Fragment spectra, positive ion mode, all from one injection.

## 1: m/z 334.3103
95.085 <999> C7H11+, 109.101 <903> C8H13+, 81.070 <750> C6H9+, 317.283 <737> C22H37O+ (NH3 lost), 135.116 <423> C10H15+, 123.116 <391> C9H15+, 121.102 <364> C9H13+, 107.085 <351> C8H11+, 149.132 <229> C11H17+, 93.070 <216> C7H9+, 137.132 <195> C10H17+, 67.055 <165>, 133.102 <145> C10H13+, 105.069 <133> C8H9+, 163.146 <130>, 79.054 <128> C6H7+, 91.055 <125> C7H7+, 131.083 <121>, 119.085 <116> C9H11+, 334.310 <101> C22H40NO+ precursor, 318.288 <100>, 100.075 <95> C5H10NO+, 96.088 <95>, 151.148 <91> C11H19+, 332.294 <90>, 147.117 <89>, 114.092 <86>, 97.100 <85> C7H13+
Assignment: Ion formula C22H40NO+; adduct and structure open. Class: Fatty Acyls. Retention 8.4 min.

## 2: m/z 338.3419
338.341 <999> C22H44NO+ precursor, 135.117 <879> C10H15+, 97.101 <712> C7H13+, 149.132 <648> C11H17+, 114.091 <623> C6H12NO+, 83.086 <617> C6H11+, 121.101 <568> C9H13+, 100.076 <516> C5H10NO+, 95.086 <496> C7H11+, 303.305 <466> C22H39+ (H2O + NH3 lost), 321.316 <448>, 111.080 <432> C7H11O+, 139.111 <428> C9H15O+, 125.095 <405> C8H13O+, 107.085 <396> C8H11+, 128.106 <390> C7H14NO+, 109.101 <382> C8H13+, 97.065 <357> C6H9O+, 111.116 <333> C8H15+, 142.122 <333> C8H16NO+, 163.148 <318> C12H19+, 93.070 <299> C7H9+, 153.127 <250> C10H17O+, 296.331 <236>, 81.070 <234> C6H9+, 156.137 <231> C9H18NO+, 69.070 <229> C5H9+, 177.164 <197> C13H21+
Assignment: C22H43NO, seen as [M+H]+: FA 22:1 amide. Double-bond position and branching are not determined. Belongs to fatty acid amide. Retention 9.2 min.

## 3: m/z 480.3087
339.289 <999> C21H39O3+, 340.293 <314>, 308.295 <235> C20H38NO+, 265.252 <47> C18H33O+, 309.297 <43>, 155.009 <37>, 341.297 <36>, 121.099 <30>, 97.100 <30>
Assignment: lysophosphatidylethanolamine; LPE 18:1; C23H46NO7P; [M+H]+. The chain is known only by its carbons and double bonds. Retention 6.6 min.

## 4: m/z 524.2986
339.289 <999> C21H39O3+, 340.292 <260>, 155.010 <190> C3H8O5P+, 173.021 <166> C3H10O6P+, 184.072 <149>, 352.284 <142> C21H38NO3+, 265.251 <78> C18H33O+, 387.289 <51>, 88.039 <51> C3H6NO2+, 353.284 <49>, 306.275 <48>, 266.247 <42>, 522.366 <40>, 419.256 <34>
Assignment: [M+H]+ of C24H46NO9P. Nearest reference: LPS 18:1; the fit is partial. Class: lysophosphatidylserine. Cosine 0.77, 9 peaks. Retention 6.6 min.

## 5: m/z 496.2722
126.021 <999> C2H8NO3S+, 464.283 <455>, 335.237 <398>, 353.246 <349> C24H33O2+, 339.269 <276> C21H39OS+, 208.064 <261> C7H14NO4S+, 147.116 <241> C11H15+, 201.165 <239>, 478.264 <181>, 460.251 <166> C26H38NO4S+ (2 H2O lost), 211.146 <159> C16H19+, 145.100 <157> C11H13+, 161.130 <154>, 317.227 <151>, 135.115 <141>, 159.117 <136> C12H15+, 225.163 <129> C17H21+, 336.238 <126>, 149.132 <117> C11H17+, 300.129 <115>, 175.148 <114> C13H19+, 302.141 <110> C14H24NO4S+, 354.246 <109> C20H36NO2S+, 173.133 <106> C13H17+, 157.101 <106> C12H13+, 213.165 <104>, 177.126 <99>, 133.101 <98> C10H13+
Assignment: Ion formula C26H42NO6S+; adduct and structure open. Class: Steroids and steroid derivatives. Retention 4.2 min.

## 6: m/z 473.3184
361.193 <999> C21H30O3P+, 305.130 <562> C17H22O3P+, 249.067 <230> C13H14O3P+, 362.196 <216>, 417.254 <208> C25H38O3P+ (C4H8 lost), 306.133 <110>, 418.257 <54>, 250.070 <41>, 363.198 <35>, 473.319 <33> C29H46O3P+ precursor
Assignment: C29H46O3P+; most likely C29H45O3P as [M+H]+. No structure assigned. Class: Benzene and substituted derivatives. Retention 9.3 min.
Possible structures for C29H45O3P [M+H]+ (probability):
  0.25 CC(C)(C)c1ccc(OP(C)(=O)Oc2ccc(C(C)(C)C)cc2C(C)(C)C)c(C(C)(C)C)c1
  0.14 bis(2,4-ditert-butylphenyl) methyl phosphite, COP(Oc1ccc(C(C)(C)C)cc1C(C)(C)C)Oc1ccc(C(C)(C)C)cc1C(C)(C)C
  0.11 Cc1cc(C(C)(C)C)c(OP(O)Oc2ccc(C(C)(C)C)cc2C(C)(C)C)c(C(C)(C)C)c1
  0.50 none of these

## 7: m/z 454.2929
313.274 <999> C19H37O3+, 314.277 <216>, 282.279 <167> C18H36NO+, 155.009 <42> C3H8O5P+, 283.282 <32>
Assignment: Lipid: LPE 16:0 (C21H44NO7P, [M+H]+). The spectrum gives chain length, not branching or attachment site. Retention 6.4 min.

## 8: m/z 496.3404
184.073 <999> C5H15NO4P+, 104.107 <209> C5H14NO+, 496.342 <187> C24H51NO7P+ precursor, 124.998 <68>, 185.080 <68> C9H13O4+, 313.277 <55>, 86.097 <48>, 258.111 <33>
Assignment: Fragments are those of a lysophosphatidylcholine. Mass fits LPC 16:0, C24H50NO7P, as [M+H]+. Retention 6.5 min.

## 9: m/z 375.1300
243.088 <999>, 375.130 <343> C17H19N4O6+ precursor, 357.122 <340>, 172.087 <160> C10H10N3+, 216.078 <125> C13H12O3+•, 244.089 <110>, 129.101 <79>, 358.120 <71>, 110.071 <63> C5H8N3+, 285.095 <63>, 258.086 <62> C13H12N3O3+, 245.087 <52> C8H13N4O5+, 200.082 <43> C11H10N3O+, 243.054 <42>, 136.074 <41>, 242.084 <38>, 184.082 <36>
Assignment: C17H19N4O6+; most likely C17H18N4O6 as [M+H]+. No structure assigned. Class: Pteridines and derivatives. Retention 2.9 min.
Possible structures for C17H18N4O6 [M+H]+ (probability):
  0.27 Cc1cc2nc3c(=O)[nH]c(=O)nc-3n(CC(O)C(O)C(=O)CO)c2cc1C
  0.06 Cc1cc2nc3c(=O)[nH]c(=O)nc-3n(CC3OC(O)C(O)C3O)c2cc1C
  0.67 none of these

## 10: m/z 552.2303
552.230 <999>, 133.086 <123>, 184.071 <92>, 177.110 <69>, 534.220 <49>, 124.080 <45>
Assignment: No annotation. Retention 4.4 min.

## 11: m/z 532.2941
478.262 <999> C26H40NO5S+ (3 H2O lost), 126.022 <415> C2H8NO3S+, 479.266 <310>, 335.236 <248> C24H31O+, 307.242 <243> C23H31+, 460.253 <212>, 253.195 <188> C19H25+, 224.058 <147>, 213.162 <137> C16H21+, 199.148 <123> C15H19+, 197.133 <123>, 159.116 <110> C12H15+, 171.117 <88> C13H15+, 480.261 <87> C22H42NO8S+ (C4H4 lost), 325.254 <80>, 350.143 <77>, 225.127 <71> C16H17O+, 461.255 <71>, 308.246 <67>, 281.227 <64>, 353.250 <64> C21H37O2S+, 227.180 <60>, 336.241 <59>, 496.272 <57> C26H42NO6S+ (2 H2O lost), 145.100 <52> C11H13+, 283.241 <48>, 317.227 <46>, 215.143 <44>
Assignment: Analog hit: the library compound | CC(CCC(O)C(C)C(=O)NCCS(=O)(=O)O)C1CCC2C3C(O)CC4CC(O)CCC4(C)C3CC(O)C12C | [M+H]+ | delta -42.0470 | -C3H6. That gives C26H45NO8S ([M+H]+). Treat the relationship as a lead only. Retention 4.1 min.

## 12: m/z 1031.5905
480.277 <999>, 462.267 <324>, 481.280 <318>, 498.288 <172>, 126.022 <126> C2H8NO3S+, 463.270 <108>, 482.279 <83>, 355.262 <79> C24H35O2+, 337.253 <77>, 499.291 <58>, 1031.587 <34> C52H91N2O14S2+ precursor, 516.297 <31>
Assignment: Ion formula C52H91N2O14S2+; adduct and structure open. Class: Steroids and steroid derivatives. Retention 4.1 min.
Possible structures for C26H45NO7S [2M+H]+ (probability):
  0.30 taurohyocholic acid, CC(CCC(=O)NCCS(=O)(=O)O)C1CCC2C3C(O)C(O)C4CC(O)CCC4(C)C3CCC12C
  0.70 none of these

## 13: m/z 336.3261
95.085 <999> C7H11+, 319.299 <734> C22H39O+ (NH3 lost), 109.101 <714> C8H13+, 133.100 <504> C10H13+, 83.086 <486> C6H11+, 81.070 <473> C6H9+, 123.117 <429> C9H15+, 121.101 <429> C9H13+, 135.117 <422> C10H15+, 97.101 <415> C7H13+, 147.117 <390> C11H15+, 301.289 <320> C22H37+ (H2O + NH3 lost), 149.131 <310> C11H17+, 107.086 <293> C8H11+, 100.076 <272> C5H10NO+, 114.091 <245> C6H12NO+, 93.070 <236> C7H9+, 161.133 <222> C12H17+, 111.080 <215> C7H11O+, 139.112 <211> C9H15O+, 128.107 <209> C7H14NO+, 119.084 <206> C9H11+, 105.070 <196> C8H9+, 142.122 <179> C8H16NO+, 97.064 <171> C6H9O+, 137.131 <169> C10H17+, 69.071 <168>, 125.095 <163> C8H13O+
Assignment: C22H42NO+; most likely C22H41NO as [M+H]+. No structure assigned. Retention 8.8 min.

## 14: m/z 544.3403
184.073 <999> C5H15NO4P+, 104.107 <250> C5H14NO+, 544.339 <199> C28H51NO7P+ precursor, 361.275 <67>, 526.330 <63>, 124.998 <52> C2H6O4P+, 185.078 <33>, 86.095 <31>, 258.111 <30>
Assignment: [M+H]+ of LPC 20:4, C28H50NO7P (rule-based lipid annotation). Retention 6.3 min.

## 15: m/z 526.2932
481.233 <999> C25H38O7P+ (C2H7N lost), 385.274 <694> C25H37O3+, 386.277 <265>, 482.236 <239>, 354.280 <166>, 524.271 <162>, 463.219 <156>, 119.087 <132>, 361.275 <129> C26H35N+•, 195.000 <122>, 216.063 <76>, 91.054 <71> C7H7+, 147.119 <70>, 131.084 <69> C10H11+, 157.101 <62> C12H13+, 401.267 <60> C25H37O4+, 117.070 <60> C9H9+, 105.071 <55>, 133.098 <55>, 120.966 <54>, 145.101 <49> C11H13+, 176.992 <47>, 464.226 <47>, 129.070 <45> C10H9+, 121.104 <43>, 155.008 <42>, 384.262 <42>, 93.070 <41> C7H9+
Assignment: LPE 22:6, C27H44NO7P, [M+H]+; lysophosphatidylethanolamine by its class-specific fragments. The chain is known only by its carbons and double bonds. Retention 6.3 min.

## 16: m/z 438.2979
266.284 <999> C18H36N+, 284.295 <204> C18H38NO+, 267.287 <172>, 155.009 <95> C3H8O5P+, 364.261 <57> C18H39NO4P+ (C3H6O2 lost), 438.299 <55> C21H45NO6P+ precursor, 285.296 <51>, 420.291 <34>
Assignment: Lipid LPE O-16:1 (C21H44NO6P, [M+H]+), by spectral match. The chain is known only by its carbons and double bonds. (ether lysophosphatidylethanolamine). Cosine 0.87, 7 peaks. Retention 6.6 min.

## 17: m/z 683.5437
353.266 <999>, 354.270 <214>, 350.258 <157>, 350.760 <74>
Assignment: Ion formula C38H76NaO8+; adduct and structure open. Retention 8.0 min.

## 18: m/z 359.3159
95.086 <999> C7H11+, 341.305 <782> C21H41O3+ (H2O lost), 109.101 <628> C8H13+, 267.268 <386> C18H35O+ (C3H8O3 lost), 81.070 <368> C6H9+, 85.101 <344> C6H13+, 123.116 <334> C9H15+, 285.281 <296>, 71.087 <223>, 97.101 <219> C7H13+, 83.086 <200> C6H11+, 342.310 <178>, 137.131 <171> C10H17+, 249.258 <134> C18H33+, 111.116 <86> C8H15+, 96.089 <73>, 67.055 <71> C5H7+, 110.107 <63>, 99.116 <59> C7H15+, 93.069 <59>, 268.270 <56>, 69.070 <55> C5H9+, 193.196 <55>, 151.147 <52> C11H19+, 121.104 <46>, 303.288 <40>, 79.060 <40>, 113.133 <34>
Assignment: MG 18:0, C21H42O4, [M+H]+ (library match). Class: monoacylglycerol. Retention 8.6 min.

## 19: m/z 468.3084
327.289 <999> C20H39O3+, 328.292 <333>, 296.294 <180> C19H38NO+, 385.292 <83>, 155.011 <72>, 297.305 <50>, 253.246 <37>
Assignment: LPE 17:0, C22H46NO7P, [M+H]+; lysophosphatidylethanolamine by its class-specific fragments. The spectrum gives chain length, not branching or attachment site. Retention 6.8 min.

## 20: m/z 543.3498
543.350 <999> C25H47N6O7+ precursor, 284.159 <676> C13H22N3O4+, 256.165 <575> C12H22N3O3+, 260.195 <382>, 86.096 <339> C5H12N+, 147.113 <246>, 129.102 <202> C6H13N2O+, 171.075 <195> C5H9N5O2+•, 285.161 <143>, 130.086 <103> C6H12NO2+, 136.075 <90> C8H10NO+, 430.302 <77> C20H40N5O5+, 397.246 <70>, 120.079 <63>, 148.115 <59>, 242.189 <59> C17H24N+, 84.081 <57> C5H10N+, 261.200 <57>, 183.147 <55>, 89.060 <52>, 431.309 <48>, 219.137 <46> C14H19O2+, 216.126 <45>, 257.163 <44> C16H21N2O+, 143.117 <43> C7H15N2O+, 189.085 <43>, 199.180 <41> C11H23N2O+, 373.278 <40>
Assignment: C25H47N6O7+; most likely C25H46N6O7 as [M+H]+. No structure assigned. Class: Polypeptides. Retention 3.3 min.

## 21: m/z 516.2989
126.021 <999> C2H8NO3S+, 337.253 <515> C24H33O+, 462.267 <354> C26H40NO4S+ (3 H2O lost), 355.264 <303>, 480.278 <220> C26H42NO5S+ (2 H2O lost), 159.116 <213> C12H15+, 319.242 <203> C24H31+, 161.132 <193> C12H17+, 208.063 <157> C7H14NO4S+, 338.256 <149>, 463.270 <132>, 147.116 <129> C11H15+, 199.148 <112> C15H19+, 213.163 <90> C16H21+, 173.132 <88> C13H17+, 356.267 <79>, 175.148 <78> C13H19+, 145.100 <76> C11H13+, 481.281 <75>, 177.127 <75> C12H17O+, 309.257 <74> C23H33+, 185.132 <63> C14H17+, 175.112 <61> C12H15O+, 227.143 <59> C16H19O+, 133.100 <59> C10H13+, 135.116 <57> C10H15+, 320.244 <57>, 227.179 <54> C17H23+
Assignment: C26H46NO7S+; most likely C26H45NO7S as [M+H]+. No structure assigned. Class: Steroids and steroid derivatives. Retention 4.0 min.
Possible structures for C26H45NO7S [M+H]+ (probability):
  0.30 taurohyocholic acid, CC(CCC(=O)NCCS(=O)(=O)O)C1CCC2C3C(O)C(O)C4CC(O)CCC4(C)C3CCC12C
  0.05 CC(CCC(=O)NCCS(=O)(=O)O)C1CCC2C3(O)CCC4CC(O)CCC4(C)C3CC(O)C12C
  0.03 CC(CCC(=O)NCCS(=O)(=O)O)C1CCC2C3CC(O)C4CC(O)CCC4(C)C3CC(O)C12C
  0.62 none of these

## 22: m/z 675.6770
338.342 <999> C22H44NO+, 321.315 <257> C22H41O+, 339.345 <246>, 303.304 <144> C22H39+, 322.319 <63>, 135.116 <50> C10H15+, 149.132 <46> C11H17+, 97.101 <45> C7H13+, 114.091 <43> C6H12NO+, 111.117 <42> C8H15+, 128.106 <42> C7H14NO+, 142.122 <36>, 156.138 <36>, 304.308 <34>, 226.216 <31>, 170.154 <30>, 212.201 <30>, 198.185 <30>
Assignment: Ion formula C44H87N2O2+; adduct and structure open. Class: Fatty Acyls. Retention 9.3 min.

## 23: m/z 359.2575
341.248 <999>, 171.116 <437> C13H15+, 213.164 <396>, 342.250 <290>, 199.147 <272> C15H19+, 281.225 <254> C21H29+ (C2H6O3 lost), 239.180 <233> C18H23+, 159.116 <219> C12H15+, 173.132 <209> C13H17+, 254.203 <198> C19H26+•, 231.139 <196>, 145.100 <190> C11H13+, 185.132 <186> C14H17+, 197.133 <183>, 323.236 <147> C23H31O+ (2 H2O lost), 213.127 <131> C15H17O+, 227.180 <117>, 157.100 <105> C12H13+, 161.133 <105>, 121.100 <102> C9H13+, 279.209 <101> C21H27+ (C2H8O3 lost), 147.115 <99>, 200.152 <89>, 259.170 <85>, 172.117 <79>, 95.084 <75>, 119.082 <72>, 133.100 <72> C10H13+
Assignment: Level 2: C23H38O5 | [M+H-2H2O]+ | CC(CC(=O)O)C1CCC2C3C(O)CC4CC(O)CCC4(C)C3CC(O)C12C A positional isomer or stereoisomer could give the same spectrum. Retention 4.9 min.

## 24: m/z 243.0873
172.086 <999> C10H10N3+ (C2HNO2 lost), 198.066 <924> C11H8N3O+ (CH3NO lost), 216.076 <683> C11H10N3O2+ (HCN lost), 243.087 <537> C12H11N4O2+ precursor, 170.070 <282> C10H8N3+ (C2H3NO2 lost), 145.075 <224> C9H9N2+ (C3H2N2O2 lost), 200.082 <137> C11H10N3O+ (HNCO lost), 130.064 <105> C9H8N+, 199.068 <91>, 173.089 <79>, 157.065 <54>, 217.080 <46>, 103.054 <44> C8H7+, 118.065 <38> C8H8N+, 190.098 <38>, 197.082 <37> C11H9N4+ (CH2O2 lost)
Assignment: Level 2: lumichrome | C12H10N4O2 | [M+H]+ | Cc1cc2nc3[nH]c(=O)[nH]c(=O)c3nc2cc1C Regioisomers cannot be ruled out by MS2. Compound class: Pteridines and derivatives. Retention 3.5 min.

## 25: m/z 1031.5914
462.267 <999>, 480.278 <479>, 498.288 <314>, 463.271 <290>, 481.282 <143>, 516.299 <123>, 337.253 <110> C24H33O+, 499.292 <96>, 464.270 <80>, 1031.592 <72> C52H91N2O14S2+ precursor, 482.280 <40>, 517.303 <35>, 338.257 <30>
Assignment: Ion formula C52H91N2O14S2+; adduct and structure open. Class: Steroids and steroid derivatives. Retention 4.4 min.

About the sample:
Species: Mus musculus
MS platform: impact
Study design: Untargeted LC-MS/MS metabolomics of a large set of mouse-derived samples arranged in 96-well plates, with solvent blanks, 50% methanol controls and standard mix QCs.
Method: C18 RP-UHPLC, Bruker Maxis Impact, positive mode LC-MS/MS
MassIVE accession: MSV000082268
